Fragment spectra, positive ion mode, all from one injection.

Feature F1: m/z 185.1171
strong (>30%): 81.070 [C6H9+] 85.065 [C5H9O+] 95.086 [C7H11+ (C3H6O3 lost)] 97.065 [C6H9O+ (C4H8O2 lost)] 107.086 [C8H11+ (C2H6O3 lost)] 109.065 [C7H9O+ (C3H8O2 lost)] 111.081 [C7H11O+ (C3H6O2 lost)] 123.081 125.060 [C7H9O2+ (C3H8O lost)] 125.096 141.091 [C8H13O2+ (C2H4O lost)] 149.096 [C10H13O+ (2 H2O lost)] 151.075 [C9H11O2+ (CH6O lost)] 153.055 167.107 [C10H15O2+ (H2O lost)]
medium (5-30%): 79.055 [C6H7+] 121.101 [C9H13+ (CH2O2 + H2O lost)] 163.940
Annotation: Composition C10H17O3+; not identified further. Estimated probability 0.99. tR 77 s.

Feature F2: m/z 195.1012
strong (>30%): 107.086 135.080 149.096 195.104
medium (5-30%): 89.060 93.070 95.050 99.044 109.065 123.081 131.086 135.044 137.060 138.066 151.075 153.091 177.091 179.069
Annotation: Not annotated. tR 80 s.

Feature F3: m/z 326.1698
strong (>30%): 156.077 [C6H10N3O2+] 326.170 [C15H24N3O5+ precursor]
medium (5-30%): 89.060 [C4H9O2+] 95.061 [C5H7N2+] 110.072 [C5H8N3+] 112.087 [C5H10N3+] 124.087 [C6H10N3+] 133.086 [C6H13O3+] 138.102 [C7H12N3+] 152.094 [C8H12N2O+•] 177.112 [C8H17O4+] 282.180 [C14H24N3O3+ (CO2 lost)] 283.175
weak (<5%): 157.082 165.104 264.175 280.167 [C14H22N3O3+ (CH2O2 lost)] 308.164
Annotation: Likely formula C15H23N3O5 ([M+H]+, ion C15H24N3O5+). Estimated probability 0.93. tR 85 s.
Candidates for C15H23N3O5 [M+H]+, with the chance of each: O=C(O)CCCCCCCC(=O)NC(Cc1cnc[nH]1)C(=O)O (in silico) (0.15); none of these (0.85)

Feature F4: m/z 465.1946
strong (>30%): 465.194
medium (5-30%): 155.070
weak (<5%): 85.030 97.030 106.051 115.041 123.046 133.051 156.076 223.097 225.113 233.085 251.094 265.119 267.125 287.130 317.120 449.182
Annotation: No annotation. tR 89 s.

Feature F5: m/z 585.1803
strong (>30%): 123.044 [C7H7O2+] 139.039 [C7H7O3+] 291.086 [C15H15O6+]
medium (5-30%): 140.043 147.044 [C9H7O2+] 165.055 [C9H9O3+] 207.066 [C11H11O4+] 292.089
weak (<5%): 151.039 [C8H7O3+] 163.039 271.085
Annotation: Composition C26H33O15+; not identified further. Estimated probability 1.00. tR 93 s.

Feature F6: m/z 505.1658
strong (>30%): 203.053 [C6H12NaO6+] 505.168 [C23H30NaO11+ precursor]
medium (5-30%): 137.060 [C8H9O2+] 139.041 140.070 204.060 265.120 325.110 [C10H22NaO10+]
weak (<5%): 123.045
Annotation: Level 3: C23H30O11 | [M+Na]+ | Hovetrichoside A or isomer | COc1cc(C(CO)C(OC2OC(CO)C(O)C(O)C2O)c2ccc(O)c(OC)c2)ccc1O. tR 93 s.

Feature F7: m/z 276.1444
strong (>30%): 75.045 [C3H7O2+] 101.060 [C5H9O2+] 111.044 [C6H7O2+] 116.034 [C4H6NO3+] 129.055 [C6H9O3+] 147.065 [C6H11O4+] 162.040 [C5H8NO5+] 185.081 [C9H13O4+ (C3H9NO2 lost)] 259.117 [C12H19O6+ (NH3 lost)]
medium (5-30%): 83.050 [C5H7O+] 88.040 [C3H6NO2+] 113.060 [C6H9O2+] 131.070 [C6H11O3+] 135.044 [C8H7O2+] 142.078 149.081 [C6H13O4+] 203.091 [C9H15O5+ (C3H7NO lost)] 276.144 [C12H22NO6+ precursor]
Annotation: Composition C12H22NO6+; not identified further. Estimated probability 0.94. tR 95 s.

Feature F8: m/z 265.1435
strong (>30%): 105.070 [C8H9+] 109.065 [C7H9O+] 119.086 [C9H11+] 121.065 [C8H9O+] 135.080 [C9H11O+] 139.041 147.080 [C10H11O+] 159.081 [C11H11O+] 159.117 [C12H15+] 161.096 [C11H13O+] 165.091 [C10H13O2+] 175.075 [C11H11O2+ (C4H10O2 lost)] 175.112 [C12H15O+ (C3H6O3 lost)] 187.112 [C13H15O+ (C2H6O3 lost)] 201.127 [C14H17O+ (CH2O2 + H2O lost)] 203.107 [C13H15O2+ (C2H6O2 lost)] 247.133 [C15H19O3+ (H2O lost)] 265.147
Annotation: Level 4: C15H21O4+. tR 95 s.

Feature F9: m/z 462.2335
strong (>30%): 247.133 [C15H19O3+] 265.143 [C15H21O4+]
medium (5-30%): 85.029 [C4H5O2+] 127.039 [C6H7O3+] 135.080 [C9H11O+] 161.098 165.093 175.075 [C11H11O2+] 175.114 187.112 [C13H15O+] 201.128 [C14H17O+] 203.107 [C13H15O2+] 211.112 [C15H15O+] 217.123 [C14H17O2+] 229.123 [C15H17O2+] 248.136 265.116 266.147
Annotation: Likely formula C21H32O10 ([M+NH4]+, ion C21H36NO10+). Estimated probability 0.99. tR 97 s.
Candidates for C21H32O10 [M+NH4]+, with the chance of each: dihydrophaseic acid 4-O-glucoside, CC(C=CC1(O)C2(C)COC1(C)CC(OC1OC(CO)C(O)C(O)C1O)C2)=CC(=O)O (0.28); CC1C2(OC3OC(CO)C(O)C(O)C3O)CC34CC(=O)OC3(CC(O)C4C)C1(C)CO2 (0.05); none of these (0.67)

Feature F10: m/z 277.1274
strong (>30%): 75.045 [C3H7O2+] 101.060 [C5H9O2+] 111.044 [C6H7O2+] 116.034 129.055 [C6H9O3+] 131.070 [C6H11O3+] 147.065 [C6H11O4+] 162.040 259.117 [C12H19O6+ (H2O lost)]
medium (5-30%): 83.050 [C5H7O+] 112.047 113.060 [C6H9O2+] 135.044 [C8H7O2+] 142.078 [C11H10+•] 149.081 [C6H13O4+] 185.081 [C9H13O4+ (C3H8O3 lost)] 203.091 [C9H15O5+ (C3H6O2 lost)] 277.127 [C12H21O7+ precursor]
Annotation: Best ion formula, uncertain: C12H21O7+. This ion alone may not settle the call. Estimated probability 0.86. tR 98 s.

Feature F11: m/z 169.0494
strong (>30%): 109.029 [C6H5O2+ (C2H4O2 lost)] 109.065 141.055 [C7H9O3+ (CO lost)] 169.049 [C8H9O4+ precursor]
medium (5-30%): 79.055 [C6H7+ (C2H2O4 lost)] 81.034 [C5H5O+ (C3H4O3 lost)] 81.070 [C6H9+ (C2O4 lost)] 95.086 107.086 111.044 [C6H7O2+ (C2H2O2 lost)] 123.081 123.117 126.031 [C6H6O3+•] 142.058 151.075 154.026 155.034 [C7H7O4+ (CH2 lost)]
weak (<5%): 111.008 [C5H3O3+ (C3H6O lost)]
Annotation: Composition C8H9O4+; not identified further. Estimated probability 1.00. tR 98 s.

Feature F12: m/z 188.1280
strong (>30%): 142.123 [C8H16NO+ (CH2O2 lost)] 144.102 [C7H14NO2+ (C2H4O lost)]
medium (5-30%): 95.086 [C7H11+ (C2H7NO3 lost)] 97.102 [C7H13+ (C2H5NO3 lost)] 99.081 [C6H11O+ (C3H7NO2 lost)] 112.112 [C7H14N+ (C2H4O3 lost)] 115.112 [C7H15O+ (C2H3NO2 lost)] 118.087 [C5H12NO2+ (C4H6O lost)] 130.123 [C7H16NO+ (C2H2O2 lost)] 143.126 172.133 188.128 [C9H18NO3+ precursor]
weak (<5%): 114.128
Annotation: Likely formula C9H17NO3 ([M+H]+, ion C9H18NO3+). Estimated probability 0.91. tR 99 s.

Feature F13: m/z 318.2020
strong (>30%): 116.071 [C5H10NO2+] 200.103 [C8H14N3O3+]
medium (5-30%): 85.040 [C3H5N2O+] 113.071 [C5H9N2O+] 137.071 [C7H9N2O+] 159.076 [C6H11N2O3+] 182.092 201.107 282.181 [C14H24N3O3+ (2 H2O lost)] 300.191 [C14H26N3O4+ (H2O lost)] 318.202 [C14H28N3O5+ precursor]
weak (<5%): 115.087 [C5H11N2O+] 117.074 167.118 183.076 203.139 301.197
Annotation: Best ion formula, uncertain: C14H28N3O5+. Estimated probability 0.61. tR 100 s.

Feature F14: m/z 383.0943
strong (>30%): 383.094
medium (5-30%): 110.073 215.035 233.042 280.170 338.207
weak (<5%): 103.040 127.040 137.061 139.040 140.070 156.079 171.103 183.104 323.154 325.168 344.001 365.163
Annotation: Not annotated. tR 100 s.

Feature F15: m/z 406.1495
strong (>30%): 104.071 [C4H10NO2+] 151.039 [C8H7O3+] 303.086 [C16H15O6+]
medium (5-30%): 87.045 [C4H7O2+] 123.044 [C7H7O2+] 139.039 [C7H7O3+] 152.044 181.049 [C9H9O4+] 193.049 [C10H9O4+] 304.089
weak (<5%): 86.061 147.044 [C9H7O2+] 153.054 163.039 165.055 [C9H9O3+] 285.076 305.091
Annotation: Likely formula C20H23NO8 ([M+H]+, ion C20H24NO8+). Likely class: Flavonoids. Estimated probability 0.95. tR 100 s.
Candidates for C20H23NO8 [M+H]+, with the chance of each: O=C(O)CCCNCc1c(O)cc(O)c2c1OC(c1ccc(O)c(O)c1)C(O)C2 (in silico) (0.20); none of these (0.80)

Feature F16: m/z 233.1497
strong (>30%): 85.040 [C3H5N2O+] 154.123 [C9H16NO+ (CH5NO3 lost)] 233.150 [C10H21N2O4+ precursor]
medium (5-30%): 83.086 [C6H11+] 95.086 [C7H11+] 97.065 [C6H9O+] 98.024 [C4H4NO2+] 103.051 [C3H7N2O2+] 109.102 [C8H13+] 111.081 [C7H11O+] 115.050 [C4H7N2O2+] 139.075 [C8H11O2+ (C2H10N2O2 lost)] 153.091 [C9H13O2+ (CH8N2O2 lost)] 155.107 [C9H15O2+ (CH6N2O2 lost)] 157.086 [C8H13O3+ (C2H8N2O lost)] 172.133 [C9H18NO2+ (CH3NO2 lost)] 199.096
weak (<5%): 137.096 [C9H13O+ (CH8N2O3 lost)]
Annotation: Composition C10H21N2O4+; not identified further. Estimated probability 0.99. tR 101 s.

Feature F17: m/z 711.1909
strong (>30%): 123.044 [C7H7O2+] 127.039 [C6H7O3+] 139.039 [C7H7O3+] 163.039 [C9H7O3+] 233.149 247.060 [C13H11O5+] 287.055 [C15H11O6+] 289.070 [C15H13O6+] 291.086 [C15H15O6+]
medium (5-30%): 135.044 [C8H7O2+] 151.039 [C8H7O3+] 259.060 [C14H11O5+] 271.060 [C15H11O5+] 275.055 [C14H11O6+] 283.065 [C9H15O10+] 301.070 [C16H13O6+] 409.092 [C22H17O8+] 427.102 [C22H19O9+]
Annotation: Likely formula C35H34O16 ([M+H]+, ion C35H35O16+). Likely class: Flavonoids. Estimated probability 0.98. tR 103 s.
Candidates for C35H34O16 [M+H]+, with the chance of each: Oc1cc(O)c2c(c1)OC(c1ccc(O)c(O)c1)C(OC1OCC(O)C(O)C1O)C2c1c(O)cc(O)c2c1OC(c1ccc(O)c(O)c1)C(O)C2 (in silico) (0.16); Oc1cc(O)c2c(c1)OC(c1ccc(O)c(O)c1)C(O)C2c1c(OC2OCC(O)C(O)C2O)cc(O)c2c1OC(c1ccc(O)c(O)c1)C(O)C2 (0.06); none of these (0.78)

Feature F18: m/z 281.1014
strong (>30%): 81.034 [C5H5O+] 221.081 [C12H13O4+ (C2H4O2 lost)] 263.091 [C14H15O5+ (H2O lost)] 281.101 [C14H17O6+ precursor]
medium (5-30%): 181.086 [C10H13O3+] 191.070 [C11H11O3+ (C3H6O3 lost)] 192.077 [C11H12O3+•] 204.078 [C12H12O3+•] 206.057 [C11H10O4+•] 209.081 [C11H13O4+ (C3H4O2 lost)] 219.065 [C12H11O4+ (C2H6O2 lost)] 220.073 [C12H12O4+•] 223.095 234.089 [C13H14O4+•] 235.096 [C13H15O4+ (CH2O2 lost)] 251.090 264.094 265.141
Annotation: Composition C14H17O6+; not identified further. Estimated probability 0.99. tR 105 s.

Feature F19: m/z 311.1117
strong (>30%): 197.081 [C10H13O4+] 221.081 [C12H13O4+ (C3H6O3 lost)] 236.068 [C12H12O5+•] 251.091 [C13H15O5+ (C2H4O2 lost)]
medium (5-30%): 103.039 [C4H7O3+] 139.052 173.021 184.073 [C9H12O4+•] 191.070 [C11H11O3+] 192.078 [C11H12O3+•] 206.057 [C11H10O4+•] 220.072 [C12H12O4+•] 222.084 223.096 [C12H15O4+ (C3H4O3 lost)] 247.100 275.096 293.151 311.114 [C15H19O7+ precursor]
Annotation: Composition C15H19O7+; not identified further. Estimated probability 0.99. tR 106 s.

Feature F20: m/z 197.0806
strong (>30%): 151.039 [C8H7O3+ (C2H6O lost)] 179.070 [C10H11O3+ (H2O lost)] 182.057 [C9H10O4+•] 197.081 [C10H13O4+ precursor]
medium (5-30%): 93.070 [C7H9+] 95.050 [C6H7O+] 99.044 [C5H7O2+ (C5H6O2 lost)] 111.081 [C7H11O+ (C3H2O3 lost)] 125.060 [C7H9O2+ (C3H4O2 lost)] 135.080 [C9H11O+ (CH2O3 lost)] 137.060 [C8H9O2+ (C2H4O2 lost)] 137.096 139.075 [C8H11O2+ (C2H2O2 lost)] 151.075 [C9H11O2+ (CH2O2 lost)] 152.042 153.091 [C9H13O2+ (CO2 lost)] 163.075 181.086
Annotation: Composition C10H13O4+; not identified further. Estimated probability 1.00. tR 112 s.

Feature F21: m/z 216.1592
strong (>30%): 86.061 [C4H8NO+] 198.149 [C11H20NO2+ (H2O lost)] 216.159 [C11H22NO3+ precursor]
medium (5-30%): 87.045 [C4H7O2+] 95.086 [C7H11+] 98.060 [C5H8NO+] 130.123 [C7H16NO+ (C4H6O2 lost)] 143.070 [C7H11O3+ (C4H11N lost)] 181.086 183.102 199.152
weak (<5%): 99.044 100.076 111.081 139.075 199.096
Annotation: Likely formula C11H21NO3 ([M+H]+, ion C11H22NO3+). Likely class: Carboxylic acids and derivatives. Estimated probability 0.90. tR 112 s.

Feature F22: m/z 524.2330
strong (>30%): 185.081 [C9H13O4+] 195.102 [C11H15O3+]
medium (5-30%): 163.075 [C10H11O2+] 167.070 [C9H11O3+] 196.105 209.081 [C11H13O4+] 211.075 [C14H11O2+] 251.126
weak (<5%): 85.029 [C4H5O2+] 97.029 [C5H5O2+] 107.049 [C7H7O+] 115.039 [C5H7O3+] 133.049 [C5H9O4+] 153.054 186.084 227.091 [C11H15O5+] 281.106 311.128
Annotation: Likely formula C22H34O13 ([M+NH4]+, ion C22H38NO13+). Estimated probability 0.99. tR 113 s.

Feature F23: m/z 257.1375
strong (>30%): 133.065 [C9H9O+] 137.060 [C8H9O2+] 165.091 [C10H13O2+ (C3H8O3 lost)]
medium (5-30%): 99.044 [C5H7O2+] 105.070 [C8H9+] 111.044 [C6H7O2+] 123.081 134.068 138.063 153.055 [C8H9O3+] 163.075 [C10H11O2+ (C3H10O3 lost)] 166.095 183.101 [C10H15O3+ (C3H6O2 lost)] 185.081 [C9H13O4+ (C4H8O lost)] 221.117 [C13H17O3+ (2 H2O lost)] 257.136 [C13H21O5+ precursor]
weak (<5%): 181.086 [C10H13O3+ (C3H8O2 lost)] 239.127
Annotation: Likely formula C13H20O5 ([M+H]+, ion C13H21O5+). Estimated probability 0.97. tR 113 s.
Candidates for C13H20O5 [M+H]+, with the chance of each: 2-[4-(3-Hydroxypropyl)-2-methoxyphenoxy]-1,3-propanediol, COc1cc(CCCO)ccc1OC(CO)CO (0.18); none of these (0.82)

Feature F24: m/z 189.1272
strong (>30%): 171.117 [C13H15+ (H2O lost)] 189.127 [C13H17O+ precursor]
medium (5-30%): 105.070 [C8H9+ (C5H8O lost)] 119.086 [C9H11+ (C4H6O lost)] 131.086 [C10H11+ (C3H6O lost)] 145.101 [C11H13+ (C2H4O lost)] 147.080 [C10H11O+ (C3H6 lost)] 147.117 [C11H15+ (C2H2O lost)] 156.093 [C12H12+•] 159.117 [C12H15+ (CH2O lost)] 167.977 172.120 174.104 [C12H14O+•]
weak (<5%): 133.101 [C10H13+ (C3H4O lost)] 141.091 143.085 [C11H11+ (C2H6O lost)] 148.120 157.097
Annotation: Composition C13H17O+; not identified further. Estimated probability 1.00. tR 114 s.

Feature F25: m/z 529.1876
strong (>30%): 529.189 [C22H34NaO13+ precursor]
medium (5-30%): 317.084 [C11H18NaO9+]
weak (<5%): 85.029 [C4H5O2+] 86.098 110.072 123.045 127.038 [C6H7O3+] 140.069 184.076 185.083 205.047 [C9H10NaO4+] 229.072 234.086 [C11H15NaO4+•] 235.097 [C13H15O4+] 245.067 318.093 397.155 441.144
Annotation: Likely formula C22H34O13 ([M+Na]+, ion C22H34NaO13+). Estimated probability 0.93. tR 114 s.

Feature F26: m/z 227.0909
strong (>30%): 95.050 [C6H7O+] 99.044 [C5H7O2+] 109.065 [C7H9O+] 123.081 151.112 153.091 [C9H13O2+ (C2H2O3 lost)] 167.070 [C9H11O3+ (C2H4O2 lost)] 169.122
medium (5-30%): 85.029 [C4H5O2+] 93.070 [C7H9+] 109.101 [C8H13+] 133.101 135.080 [C9H11O+ (C2H4O4 lost)] 178.062 [C10H10O3+•] 209.081 [C11H13O4+ (H2O lost)] 209.153 211.133 227.090 [C11H15O5+ precursor]
Annotation: Composition C11H15O5+; not identified further. Estimated probability 0.99. tR 115 s.

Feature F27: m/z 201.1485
strong (>30%): 93.070 [C7H9+] 95.086 [C7H11+] 97.065 [C6H9O+] 99.081 [C6H11O+] 142.123 183.138 [C11H19O2+ (H2O lost)]
medium (5-30%): 81.070 [C6H9+] 85.040 85.065 [C5H9O+] 87.056 107.086 [C8H11+ (C3H10O3 lost)] 111.081 [C7H11O+ (C4H10O2 lost)] 114.128 125.096 137.132 [C10H17+ (CH2O2 + H2O lost)] 147.117 [C11H15+ (3 H2O lost)] 165.127 [C11H17O+ (2 H2O lost)] 184.134
Annotation: Likely formula C11H20O3 ([M+H]+, ion C11H21O3+). Estimated probability 0.97. tR 116 s.

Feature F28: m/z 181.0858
strong (>30%): 93.070 [C7H9+ (C3H4O3 lost)] 95.050 [C6H7O+ (C4H6O2 lost)] 97.065 [C6H9O+ (C4H4O2 lost)] 99.044 [C5H7O2+ (C5H6O lost)] 123.081 125.060 [C7H9O2+ (C3H4O lost)] 135.080 [C9H11O+ (CH2O2 lost)] 163.075 [C10H11O2+ (H2O lost)] 165.091 181.086 [C10H13O3+ precursor]
medium (5-30%): 95.086 [C7H11+ (C3H2O3 lost)] 99.081 [C6H11O+ (C4H2O2 lost)] 107.086 [C8H11+ (C2H2O3 lost)] 113.964 121.065 [C8H9O+ (C2H4O2 lost)] 121.101 137.096 [C9H13O+ (CO2 lost)] 153.091 [C9H13O2+ (CO lost)]
Annotation: Composition C10H13O3+; not identified further. Estimated probability 1.00. tR 117 s.

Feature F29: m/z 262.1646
strong (>30%): 86.061 [C4H8NO+] 90.055 [C3H8NO2+] 116.071 [C5H10NO2+] 120.081 [C8H10N+] 132.066 [C5H10NO3+] 183.138 [C11H19O2+ (CH5NO3 lost)] 201.148 [C11H21O3+ (CH3NO2 lost)] 209.117 [C12H17O3+ (2 H2O + NH3 lost)] 245.138 [C12H21O5+ (NH3 lost)]
medium (5-30%): 81.070 [C6H9+] 95.086 [C7H11+] 102.055 [C4H8NO2+] 123.080 167.107 [C10H15O2+ (C2H9NO3 lost)] 197.117 [C11H17O3+ (CH7NO2 lost)] 198.152 226.147 227.127 [C12H19O4+ (H2O + NH3 lost)]
Annotation: Likely formula C12H23NO5 ([M+H]+, ion C12H24NO5+). Likely class: Carboxylic acids and derivatives. Estimated probability 0.91. tR 117 s.

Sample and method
Species: Homo sapiens
MS platform: Q Exactive
Run details: material: skin swab
Project: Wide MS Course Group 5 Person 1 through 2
